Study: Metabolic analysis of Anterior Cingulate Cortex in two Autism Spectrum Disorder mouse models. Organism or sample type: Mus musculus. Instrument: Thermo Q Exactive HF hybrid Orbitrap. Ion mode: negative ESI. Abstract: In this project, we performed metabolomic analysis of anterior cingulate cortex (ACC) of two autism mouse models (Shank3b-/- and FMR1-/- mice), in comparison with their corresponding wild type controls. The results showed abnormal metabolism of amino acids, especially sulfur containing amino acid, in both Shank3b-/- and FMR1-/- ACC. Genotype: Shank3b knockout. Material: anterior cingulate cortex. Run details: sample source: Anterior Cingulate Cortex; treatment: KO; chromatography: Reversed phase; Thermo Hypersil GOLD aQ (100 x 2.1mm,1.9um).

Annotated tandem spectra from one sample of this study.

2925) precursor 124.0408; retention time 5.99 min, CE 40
	53.9994 | 178 (C2NO-)
	66.0349 | 324 (C4H4N-)
	94.0301 | 999 (C5H4NO-)
	105.9874 | 185
	124.0406 | 881 (C6H6NO2- (precursor))
Identity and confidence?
Ion C6H6NO2-, likely [M-H]- of C6H7NO2; structure open.
Possible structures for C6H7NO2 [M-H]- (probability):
  5-(hydroxymethyl)-1H-pyrrole-2-carbaldehyde, O=Cc1ccc(CO)[nH]1 (0.11)
  not listed (0.89)

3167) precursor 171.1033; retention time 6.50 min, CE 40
	56.8918 | 39
	125.0979 | 54 (C8H13O-)
	127.1135 | 95 (C8H15O-)
	171.1032 | 999 (C9H15O3- (precursor))
Best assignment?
Composition C9H15O3-; not identified further.

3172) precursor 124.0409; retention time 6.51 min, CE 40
	66.0350 | 629 (C4H4N-)
	69.9336 | 229
	94.0301 | 999 (C5H4NO-)
	102.9798 | 232
	124.0403 | 746 (C6H6NO2- (precursor))
Which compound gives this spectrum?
Ion C6H6NO2-, likely [M-H]- of C6H7NO2; structure open.
Possible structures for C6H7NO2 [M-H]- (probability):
  5-(hydroxymethyl)-1H-pyrrole-2-carbaldehyde, O=Cc1ccc(CO)[nH]1 (0.20)
  3-Hydroxypyridine-2-methanol, OCc1ncccc1O (0.05)
  not listed (0.75)

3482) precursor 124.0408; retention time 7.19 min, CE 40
	61.9273 | 344
	66.0350 | 536 (C4H4N-)
	71.0637 | 356
	94.0301 | 999 (C5H4NO-)
	124.0406 | 958 (C6H6NO2- (precursor))
What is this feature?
Ion C6H6NO2-, likely [M-H]- of C6H7NO2; structure open.
Possible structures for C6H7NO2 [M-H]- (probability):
  5-(hydroxymethyl)-1H-pyrrole-2-carbaldehyde, O=Cc1ccc(CO)[nH]1 (0.24)
  3-Hydroxypyridine-2-methanol, OCc1ncccc1O (0.06)
  not listed (0.70)

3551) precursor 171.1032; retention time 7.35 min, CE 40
	127.1131 | 103 (C8H15O-)
	135.8355 | 41
	140.9010 | 60
	171.1031 | 999 (C9H15O3- (precursor))
Best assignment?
Composition C9H15O3-; not identified further.
